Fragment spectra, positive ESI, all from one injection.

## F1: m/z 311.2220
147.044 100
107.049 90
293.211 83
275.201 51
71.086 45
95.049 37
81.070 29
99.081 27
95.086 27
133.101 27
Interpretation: Ion formula C18H31O4+; adduct and structure open. RT = 10.0 min.
Peaks:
  71.086: C5H11+
  81.070: C6H9+
  95.049: C6H7O+
  95.086: C7H11+
  99.081: C6H11O+
  107.049: C7H7O+
  147.044: C9H7O2+ (loss of C9H24O2)
  275.201: C18H27O2+ (loss of 2 H2O)
  293.211: C18H29O3+ (loss of H2O)

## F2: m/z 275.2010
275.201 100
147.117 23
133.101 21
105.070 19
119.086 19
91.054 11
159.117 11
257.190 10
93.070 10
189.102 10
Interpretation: Ion formula C18H27O2+; adduct and structure open. RT = 9.8 min.
Peaks:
  91.054: C7H7+ (loss of C11H20O2)
  93.070: C7H9+ (loss of C11H18O2)
  105.070: C8H9+ (loss of C10H18O2)
  119.086: C9H11+ (loss of C9H16O2)
  147.117: C11H15+ (loss of C7H12O2)
  159.117: C12H15+ (loss of C6H12O2)
  257.190: C18H25O+ (loss of H2O)
  275.201: precursor

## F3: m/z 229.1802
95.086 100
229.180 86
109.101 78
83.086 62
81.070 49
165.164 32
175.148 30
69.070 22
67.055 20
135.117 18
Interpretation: Ion formula C13H25O3+; adduct and structure open. Class: Fatty Acyls. RT = 9.6 min.
Peaks:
  67.055: C5H7+ (loss of C8H18O3)
  69.070: C5H9+ (loss of C8H16O3)
  81.070: C6H9+ (loss of C7H16O3)
  83.086: C6H11+ (loss of C7H14O3)
  95.086: C7H11+ (loss of C6H14O3)
  109.101: C8H13+ (loss of C5H12O3)
  165.164: C12H21+ (loss of CH2O2 + H2O)
  175.148: C13H19+ (loss of 3 H2O)
  229.180: precursor

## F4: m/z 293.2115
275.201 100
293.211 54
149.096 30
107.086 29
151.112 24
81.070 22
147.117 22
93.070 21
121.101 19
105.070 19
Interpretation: Ion formula C18H29O3+; adduct and structure open. Class: Fatty Acyls. RT = 9.8 min.
Peaks:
  81.070: C6H9+
  93.070: C7H9+
  105.070: C8H9+ (loss of C10H20O3)
  107.086: C8H11+ (loss of C10H18O3)
  147.117: C11H15+ (loss of C7H14O3)
  149.096: C10H13O+ (loss of C8H16O2)
  151.112: C10H15O+ (loss of C8H14O2)
  275.201: C18H27O2+ (loss of H2O)
  293.211: precursor

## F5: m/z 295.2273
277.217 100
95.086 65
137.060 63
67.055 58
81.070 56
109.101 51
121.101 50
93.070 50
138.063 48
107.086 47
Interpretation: Ion formula C18H31O3+; adduct and structure open. RT = 9.9 min.
Peaks:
  67.055: C5H7+
  81.070: C6H9+
  93.070: C7H9+
  95.086: C7H11+
  107.086: C8H11+ (loss of C10H20O3)
  109.101: C8H13+ (loss of C10H18O3)
  137.060: C8H9O2+ (loss of C10H22O)
  277.217: C18H29O2+ (loss of H2O)

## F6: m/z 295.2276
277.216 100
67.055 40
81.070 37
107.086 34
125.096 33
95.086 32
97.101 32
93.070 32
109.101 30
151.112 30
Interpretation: Ion formula C18H31O3+; adduct and structure open. Possibly formed in the source. RT = 10.1 min.
Peaks:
  67.055: C5H7+
  81.070: C6H9+
  93.070: C7H9+
  95.086: C7H11+
  97.101: C7H13+ (loss of C11H18O3)
  107.086: C8H11+ (loss of C10H20O3)
  109.101: C8H13+ (loss of C10H18O3)
  125.096: C8H13O+ (loss of C10H18O2)
  151.112: C10H15O+ (loss of C8H16O2)
  277.216: C18H29O2+ (loss of H2O)

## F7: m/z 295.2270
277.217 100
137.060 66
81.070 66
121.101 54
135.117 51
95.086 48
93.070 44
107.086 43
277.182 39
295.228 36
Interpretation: Ion formula C18H31O3+; adduct and structure open. RT = 9.6 min.
Peaks:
  81.070: C6H9+
  93.070: C7H9+
  95.086: C7H11+
  107.086: C8H11+ (loss of C10H20O3)
  137.060: C8H9O2+ (loss of C10H22O)
  277.217: C18H29O2+ (loss of H2O)
  295.228: precursor

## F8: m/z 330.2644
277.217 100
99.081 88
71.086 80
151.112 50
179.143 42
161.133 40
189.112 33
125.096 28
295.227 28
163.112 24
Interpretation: Ion formula C18H36NO4+; adduct and structure open. RT = 10.0 min.
Peaks:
  71.086: C5H11+
  99.081: C6H11O+
  125.096: C8H13O+
  151.112: C10H15O+ (loss of C8H21NO3)
  161.133: C12H17+ (loss of C6H19NO4)
  163.112: C11H15O+ (loss of C7H21NO3)
  179.143: C12H19O+ (loss of C6H17NO3)
  189.112: C9H17O4+ (loss of C9H19N)
  277.217: C18H29O2+ (loss of 2 H2O + NH3)
  295.227: C18H31O3+ (loss of H2O + NH3)

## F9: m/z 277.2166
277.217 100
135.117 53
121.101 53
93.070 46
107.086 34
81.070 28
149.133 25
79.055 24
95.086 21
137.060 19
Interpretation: Ion formula C18H29O2+; adduct and structure open. RT = 9.6 min.
Peaks:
  79.055: C6H7+ (loss of C12H22O2)
  81.070: C6H9+ (loss of C12H20O2)
  93.070: C7H9+ (loss of C11H20O2)
  95.086: C7H11+ (loss of C11H18O2)
  107.086: C8H11+ (loss of C10H18O2)
  137.060: C8H9O2+ (loss of C10H20)
  149.133: C11H17+ (loss of C7H12O2)
  277.217: precursor

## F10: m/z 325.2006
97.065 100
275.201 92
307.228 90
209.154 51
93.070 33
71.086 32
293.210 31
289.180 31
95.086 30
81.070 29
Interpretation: Ion formula C18H29O5+; adduct and structure open. RT = 9.8 min.
Peaks:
  71.086: C5H11+
  81.070: C6H9+
  93.070: C7H9+
  95.086: C7H11+
  97.065: C6H9O+
  209.154: C13H21O2+ (loss of C5H8O3)
  289.180: C18H25O3+ (loss of 2 H2O)

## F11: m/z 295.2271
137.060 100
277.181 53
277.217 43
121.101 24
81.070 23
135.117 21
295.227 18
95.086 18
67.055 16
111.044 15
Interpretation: Ion formula C18H31O3+; adduct and structure open. RT = 9.5 min.
Peaks:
  67.055: C5H7+
  81.070: C6H9+
  95.086: C7H11+
  111.044: C6H7O2+ (loss of C12H24O)
  137.060: C8H9O2+ (loss of C10H22O)
  277.217: C18H29O2+ (loss of H2O)
  295.227: precursor

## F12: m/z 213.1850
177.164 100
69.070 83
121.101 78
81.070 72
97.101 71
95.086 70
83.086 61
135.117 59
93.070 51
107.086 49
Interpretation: Ion formula C13H25O2+; adduct and structure open. RT = 9.9 min.
Structure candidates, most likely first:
  0.04 13-Hydroxytridecanoic acid, O=C(O)CCCCCCCCCCCCO as [M+H-H2O]+
  0.04 delta-Tridecalactone, CCCCCCCCC1CCCC(=O)O1 as [M+H]+
  0.03 8-hydroxytridecanoic acid, CCCCCC(O)CCCCCCC(=O)O as [M+H-H2O]+
  0.89 something else
Peaks:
  69.070: C5H9+ (loss of C8H16O2)
  81.070: C6H9+ (loss of C7H16O2)
  83.086: C6H11+ (loss of C7H14O2)
  93.070: C7H9+ (loss of C6H16O2)
  95.086: C7H11+ (loss of C6H14O2)
  97.101: C7H13+ (loss of C6H12O2)
  107.086: C8H11+ (loss of C5H14O2)
  177.164: C13H21+ (loss of 2 H2O)

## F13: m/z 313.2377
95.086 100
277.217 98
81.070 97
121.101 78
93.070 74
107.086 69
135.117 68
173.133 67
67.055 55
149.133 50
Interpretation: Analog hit: FA 18:2;O3 | [M+H-H2O]+ | delta +2.0157 | +H2. (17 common, 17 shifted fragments) That gives C18H33O4+. Reads as two more hydrogens (a reduced form). The link is tentative. RT = 9.8 min.
Peaks:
  67.055: C5H7+
  81.070: C6H9+
  93.070: C7H9+
  95.086: C7H11+
  107.086: C8H11+
  149.133: C11H17+ (loss of C7H16O4)
  277.217: C18H29O2+ (loss of 2 H2O)

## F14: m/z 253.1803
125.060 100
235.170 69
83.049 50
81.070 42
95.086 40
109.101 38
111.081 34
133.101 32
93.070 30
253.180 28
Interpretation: Ion formula C15H25O3+; adduct and structure open. RT = 9.7 min.
Peaks:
  81.070: C6H9+ (loss of C9H16O3)
  83.049: C5H7O+ (loss of C10H18O2)
  93.070: C7H9+ (loss of C8H16O3)
  95.086: C7H11+ (loss of C8H14O3)
  109.101: C8H13+ (loss of C7H12O3)
  111.081: C7H11O+ (loss of C8H14O2)
  125.060: C7H9O2+ (loss of C8H16O)
  235.170: C15H23O2+ (loss of H2O)
  253.180: precursor

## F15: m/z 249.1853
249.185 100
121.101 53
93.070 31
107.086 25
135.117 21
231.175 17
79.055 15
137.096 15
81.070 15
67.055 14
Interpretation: Ion formula C16H25O2+; adduct and structure open. RT = 9.7 min.
Peaks:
  67.055: C5H7+ (loss of C11H18O2)
  79.055: C6H7+ (loss of C10H18O2)
  81.070: C6H9+ (loss of C10H16O2)
  93.070: C7H9+ (loss of C9H16O2)
  107.086: C8H11+ (loss of C8H14O2)
  137.096: C9H13O+ (loss of C7H12O)
  231.175: C16H23O+ (loss of H2O)
  249.185: precursor

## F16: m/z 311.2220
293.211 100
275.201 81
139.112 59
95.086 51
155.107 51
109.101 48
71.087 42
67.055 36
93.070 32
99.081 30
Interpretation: Ion formula C18H31O4+; adduct and structure open. RT = 9.8 min.
Peaks:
  93.070: C7H9+
  95.086: C7H11+
  99.081: C6H11O+
  109.101: C8H13+
  139.112: C9H15O+ (loss of C9H16O3)
  155.107: C9H15O2+ (loss of C9H16O2)
  275.201: C18H27O2+ (loss of 2 H2O)
  293.211: C18H29O3+ (loss of H2O)

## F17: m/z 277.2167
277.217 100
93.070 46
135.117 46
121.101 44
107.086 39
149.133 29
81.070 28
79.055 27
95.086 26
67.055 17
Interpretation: Ion formula C18H29O2+; adduct and structure open. RT = 9.8 min.
Peaks:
  67.055: C5H7+
  79.055: C6H7+ (loss of C12H22O2)
  81.070: C6H9+ (loss of C12H20O2)
  93.070: C7H9+ (loss of C11H20O2)
  95.086: C7H11+ (loss of C11H18O2)
  107.086: C8H11+ (loss of C10H18O2)
  149.133: C11H17+ (loss of C7H12O2)
  277.217: precursor

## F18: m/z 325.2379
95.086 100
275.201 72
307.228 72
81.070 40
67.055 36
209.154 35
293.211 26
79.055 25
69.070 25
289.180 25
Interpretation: Ion formula C19H33O4+; adduct and structure open. RT = 9.7 min.
Peaks:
  67.055: C5H7+
  69.070: C5H9+
  79.055: C6H7+
  81.070: C6H9+
  95.086: C7H11+
  209.154: C13H21O2+ (loss of C6H12O2)
  275.201: C18H27O2+ (loss of CH6O2)
  293.211: C18H29O3+ (loss of CH4O)
  307.228: C19H31O3+ (loss of H2O)

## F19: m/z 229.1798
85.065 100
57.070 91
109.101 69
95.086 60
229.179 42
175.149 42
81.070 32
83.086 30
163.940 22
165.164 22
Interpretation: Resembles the [M+H]+ spectrum of 12-Hydroxy lauric acid (O=C(O)CCCCCCCCCCCO, m/z 217.1798); the precursor differs by +C. 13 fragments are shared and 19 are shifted. Ion C13H25O3+, neutral C13H24O3. Treat the relationship as a lead only. RT = 9.8 min.
Peaks:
  57.070: C4H9+ (loss of C9H16O3)
  81.070: C6H9+ (loss of C7H16O3)
  83.086: C6H11+ (loss of C7H14O3)
  85.065: C5H9O+ (loss of C8H16O2)
  95.086: C7H11+ (loss of C6H14O3)
  109.101: C8H13+ (loss of C5H12O3)
  175.149: C13H19+ (loss of 3 H2O)
  229.179: precursor

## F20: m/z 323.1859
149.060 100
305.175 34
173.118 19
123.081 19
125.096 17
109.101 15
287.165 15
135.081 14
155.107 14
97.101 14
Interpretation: Ion formula C18H27O5+; adduct and structure open. RT = 9.9 min.
Peaks:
  97.101: C7H13+
  109.101: C8H13+
  123.081: C8H11O+
  125.096: C8H13O+ (loss of C10H14O4)
  135.081: C9H11O+ (loss of C9H16O4)
  149.060: C9H9O2+ (loss of C9H18O3)
  155.107: C9H15O2+ (loss of C9H12O3)
  173.118: C9H17O3+ (loss of C9H10O2)
  287.165: C18H23O3+ (loss of 2 H2O)
  305.175: C18H25O4+ (loss of H2O)

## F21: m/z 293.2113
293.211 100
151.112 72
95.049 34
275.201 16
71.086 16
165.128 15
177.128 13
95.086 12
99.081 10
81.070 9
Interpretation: Ion formula C18H29O3+; adduct and structure open. Possibly formed in the source. RT = 10.0 min.
Peaks:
  71.086: C5H11+
  81.070: C6H9+
  95.049: C6H7O+ (loss of C12H22O2)
  95.086: C7H11+ (loss of C11H18O3)
  99.081: C6H11O+ (loss of C12H18O2)
  151.112: C10H15O+ (loss of C8H14O2)
  165.128: C11H17O+ (loss of C7H12O2)
  177.128: C12H17O+ (loss of C6H12O2)
  275.201: C18H27O2+ (loss of H2O)
  293.211: precursor

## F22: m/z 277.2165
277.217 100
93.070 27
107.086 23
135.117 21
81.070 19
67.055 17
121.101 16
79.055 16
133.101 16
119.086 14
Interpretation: Ion formula C18H29O2+; adduct and structure open. RT = 10.0 min.
Peaks:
  67.055: C5H7+
  79.055: C6H7+ (loss of C12H22O2)
  81.070: C6H9+ (loss of C12H20O2)
  93.070: C7H9+ (loss of C11H20O2)
  107.086: C8H11+ (loss of C10H18O2)
  119.086: C9H11+ (loss of C9H18O2)
  277.217: precursor

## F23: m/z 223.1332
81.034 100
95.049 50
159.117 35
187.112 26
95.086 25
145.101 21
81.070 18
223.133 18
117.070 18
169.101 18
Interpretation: Ion formula C13H19O3+; adduct and structure open. Possibly formed in the source. RT = 9.6 min.
Peaks:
  81.034: C5H5O+ (loss of C8H14O2)
  81.070: C6H9+ (loss of C7H10O3)
  95.049: C6H7O+ (loss of C7H12O2)
  95.086: C7H11+ (loss of C6H8O3)
  117.070: C9H9+ (loss of C4H10O3)
  145.101: C11H13+ (loss of C2H6O3)
  159.117: C12H15+ (loss of CH2O2 + H2O)
  169.101: C13H13+ (loss of 3 H2O)
  187.112: C13H15O+ (loss of 2 H2O)
  223.133: precursor

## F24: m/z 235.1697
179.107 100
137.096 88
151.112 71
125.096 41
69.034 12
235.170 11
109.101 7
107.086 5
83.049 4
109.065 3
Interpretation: Ion formula C15H23O2+; adduct and structure open. RT = 9.6 min.
Peaks:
  69.034: C4H5O+ (loss of C11H18O)
  107.086: C8H11+ (loss of C7H12O2)
  109.101: C8H13+ (loss of C7H10O2)
  125.096: C8H13O+ (loss of C7H10O)
  137.096: C9H13O+ (loss of C6H10O)
  151.112: C10H15O+ (loss of C5H8O)
  179.107: C11H15O2+ (loss of C4H8)
  235.170: precursor

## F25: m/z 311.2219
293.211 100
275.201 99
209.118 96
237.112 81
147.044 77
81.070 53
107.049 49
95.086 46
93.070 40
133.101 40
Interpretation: Ion formula C18H31O4+; adduct and structure open. Class: Fatty Acyls. RT = 9.6 min.
Peaks:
  81.070: C6H9+
  93.070: C7H9+
  95.086: C7H11+
  107.049: C7H7O+
  147.044: C9H7O2+ (loss of C9H24O2)
  209.118: C12H17O3+ (loss of C6H14O)
  275.201: C18H27O2+ (loss of 2 H2O)
  293.211: C18H29O3+ (loss of H2O)

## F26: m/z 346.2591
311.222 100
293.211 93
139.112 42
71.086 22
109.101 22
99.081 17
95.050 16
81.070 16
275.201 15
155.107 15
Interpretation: C18H36NO5+; most likely C18H32O5 as [M+NH4]+. No structure assigned. RT = 9.8 min.
Peaks:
  71.086: C5H11+
  81.070: C6H9+
  95.050: C6H7O+
  99.081: C6H11O+
  109.101: C8H13+
  139.112: C9H15O+
  155.107: C9H15O2+ (loss of C9H21NO3)
  275.201: C18H27O2+ (loss of H9NO3)
  293.211: C18H29O3+ (loss of 2 H2O + NH3)
  311.222: C18H31O4+ (loss of H2O + NH3)

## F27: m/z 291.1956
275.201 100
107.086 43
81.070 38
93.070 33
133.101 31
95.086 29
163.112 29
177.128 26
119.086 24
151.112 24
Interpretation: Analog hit: FA 18:2;O3 | [M+H-2H2O]+ | delta -2.0157 | -H2. (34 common, 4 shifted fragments) Ion formula C18H27O3+. The link is tentative. RT = 9.9 min.
Peaks:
  81.070: C6H9+
  93.070: C7H9+ (loss of C11H18O3)
  95.086: C7H11+ (loss of C11H16O3)
  107.086: C8H11+ (loss of C10H16O3)
  119.086: C9H11+ (loss of C9H16O3)
  151.112: C10H15O+ (loss of C8H12O2)
  163.112: C11H15O+ (loss of C7H12O2)

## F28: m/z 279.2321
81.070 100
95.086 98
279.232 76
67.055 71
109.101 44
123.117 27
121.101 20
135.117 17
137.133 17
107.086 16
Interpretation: Ion formula C18H31O2+; adduct and structure open. Class: Fatty Acyls. RT = 9.8 min.
Peaks:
  67.055: C5H7+
  81.070: C6H9+ (loss of C12H22O2)
  95.086: C7H11+ (loss of C11H20O2)
  107.086: C8H11+ (loss of C10H20O2)
  109.101: C8H13+ (loss of C10H18O2)
  123.117: C9H15+ (loss of C9H16O2)
  137.133: C10H17+ (loss of C8H14O2)
  279.232: precursor

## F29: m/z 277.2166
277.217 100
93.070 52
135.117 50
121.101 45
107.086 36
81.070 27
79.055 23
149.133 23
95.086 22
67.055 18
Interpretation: Ion formula C18H29O2+; adduct and structure open. RT = 9.7 min.
Peaks:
  67.055: C5H7+
  79.055: C6H7+ (loss of C12H22O2)
  81.070: C6H9+ (loss of C12H20O2)
  93.070: C7H9+ (loss of C11H20O2)
  95.086: C7H11+ (loss of C11H18O2)
  107.086: C8H11+ (loss of C10H18O2)
  149.133: C11H17+ (loss of C7H12O2)
  277.217: precursor

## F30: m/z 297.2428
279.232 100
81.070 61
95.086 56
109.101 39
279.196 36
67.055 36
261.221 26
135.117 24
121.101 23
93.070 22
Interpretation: Ion formula C18H33O3+; adduct and structure open. RT = 9.8 min.
Peaks:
  67.055: C5H7+
  81.070: C6H9+
  93.070: C7H9+
  95.086: C7H11+
  109.101: C8H13+ (loss of C10H20O3)
  261.221: C18H29O+ (loss of 2 H2O)
  279.232: C18H31O2+ (loss of H2O)

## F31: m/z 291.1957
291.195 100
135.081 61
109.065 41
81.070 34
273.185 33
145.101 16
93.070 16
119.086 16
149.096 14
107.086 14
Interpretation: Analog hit: FA 18:3;O | [M+H-H2O]+ | delta +13.9793 | +O -H2. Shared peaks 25, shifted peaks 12. That gives C18H27O3+. Reads as CH2 oxidized to a carbonyl. The link is tentative. RT = 9.6 min.
Peaks:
  81.070: C6H9+
  93.070: C7H9+ (loss of C11H18O3)
  107.086: C8H11+ (loss of C10H16O3)
  109.065: C7H9O+ (loss of C11H18O2)
  119.086: C9H11+ (loss of C9H16O3)
  135.081: C9H11O+ (loss of C9H16O2)
  145.101: C11H13+ (loss of C7H14O3)
  149.096: C10H13O+ (loss of C8H14O2)
  273.185: C18H25O2+ (loss of H2O)
  291.195: precursor

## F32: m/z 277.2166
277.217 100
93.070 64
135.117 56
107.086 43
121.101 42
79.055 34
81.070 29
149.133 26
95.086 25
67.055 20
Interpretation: Ion formula C18H29O2+; adduct and structure open. RT = 9.9 min.
Peaks:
  67.055: C5H7+
  79.055: C6H7+ (loss of C12H22O2)
  81.070: C6H9+ (loss of C12H20O2)
  93.070: C7H9+ (loss of C11H20O2)
  95.086: C7H11+ (loss of C11H18O2)
  107.086: C8H11+ (loss of C10H18O2)
  149.133: C11H17+ (loss of C7H12O2)
  277.217: precursor

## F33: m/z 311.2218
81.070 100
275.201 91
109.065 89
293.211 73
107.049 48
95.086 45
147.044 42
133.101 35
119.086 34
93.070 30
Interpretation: Ion formula C18H31O4+; adduct and structure open. RT = 10.1 min.
Peaks:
  81.070: C6H9+
  93.070: C7H9+
  95.086: C7H11+
  107.049: C7H7O+
  109.065: C7H9O+
  119.086: C9H11+ (loss of C9H20O4)
  147.044: C9H7O2+ (loss of C9H24O2)
  275.201: C18H27O2+ (loss of 2 H2O)
  293.211: C18H29O3+ (loss of H2O)

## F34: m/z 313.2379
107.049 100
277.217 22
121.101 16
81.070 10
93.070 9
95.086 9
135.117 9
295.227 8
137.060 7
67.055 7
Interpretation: C18H33O4+; most likely C18H32O4 as [M+H]+. No structure assigned. RT = 9.6 min.
Peaks:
  67.055: C5H7+
  81.070: C6H9+
  93.070: C7H9+
  95.086: C7H11+
  107.049: C7H7O+
  137.060: C8H9O2+ (loss of C10H24O2)
  277.217: C18H29O2+ (loss of 2 H2O)
  295.227: C18H31O3+ (loss of H2O)

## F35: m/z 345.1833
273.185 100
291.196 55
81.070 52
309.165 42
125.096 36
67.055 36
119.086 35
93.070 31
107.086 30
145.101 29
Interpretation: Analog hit: FA 18:2;O3 | [M+H-H2O]+ | delta +33.9610 | +Cl -H. (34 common, 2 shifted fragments) That gives C18H30ClO4+. Treat the relationship as a lead only. RT = 9.7 min.
Peaks:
  67.055: C5H7+
  81.070: C6H9+
  93.070: C7H9+
  107.086: C8H11+
  119.086: C9H11+
  125.096: C8H13O+
  145.101: C11H13+

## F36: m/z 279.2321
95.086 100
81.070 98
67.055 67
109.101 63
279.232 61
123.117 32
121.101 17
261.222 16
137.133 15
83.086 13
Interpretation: Ion formula C18H31O2+; adduct and structure open. Class: Fatty Acyls. RT = 10.0 min.
Peaks:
  67.055: C5H7+
  81.070: C6H9+ (loss of C12H22O2)
  83.086: C6H11+ (loss of C12H20O2)
  95.086: C7H11+ (loss of C11H20O2)
  109.101: C8H13+ (loss of C10H18O2)
  123.117: C9H15+ (loss of C9H16O2)
  137.133: C10H17+ (loss of C8H14O2)
  261.222: C18H29O+ (loss of H2O)
  279.232: precursor

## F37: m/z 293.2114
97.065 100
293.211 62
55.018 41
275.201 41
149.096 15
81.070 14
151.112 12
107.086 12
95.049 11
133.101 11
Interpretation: Ion formula C18H29O3+; adduct and structure open. RT = 9.7 min.
Peaks:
  55.018: C3H3O+
  81.070: C6H9+
  95.049: C6H7O+ (loss of C12H22O2)
  97.065: C6H9O+ (loss of C12H20O2)
  107.086: C8H11+ (loss of C10H18O3)
  149.096: C10H13O+ (loss of C8H16O2)
  151.112: C10H15O+ (loss of C8H14O2)
  275.201: C18H27O2+ (loss of H2O)
  293.211: precursor

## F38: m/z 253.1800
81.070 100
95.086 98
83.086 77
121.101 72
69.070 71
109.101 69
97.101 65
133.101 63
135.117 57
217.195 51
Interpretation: Ion formula C15H25O3+; adduct and structure open. RT = 9.9 min.
Peaks:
  69.070: C5H9+ (loss of C10H16O3)
  81.070: C6H9+ (loss of C9H16O3)
  83.086: C6H11+ (loss of C9H14O3)
  95.086: C7H11+ (loss of C8H14O3)
  97.101: C7H13+ (loss of C8H12O3)
  109.101: C8H13+ (loss of C7H12O3)

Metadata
MS platform: Q Exactive
Sample: extract: methanol-water 1:1; material: Pickles; method: reverse phase C18, positive ESI, Q Exactive
Data set: Burger ingredients common human diet
Repository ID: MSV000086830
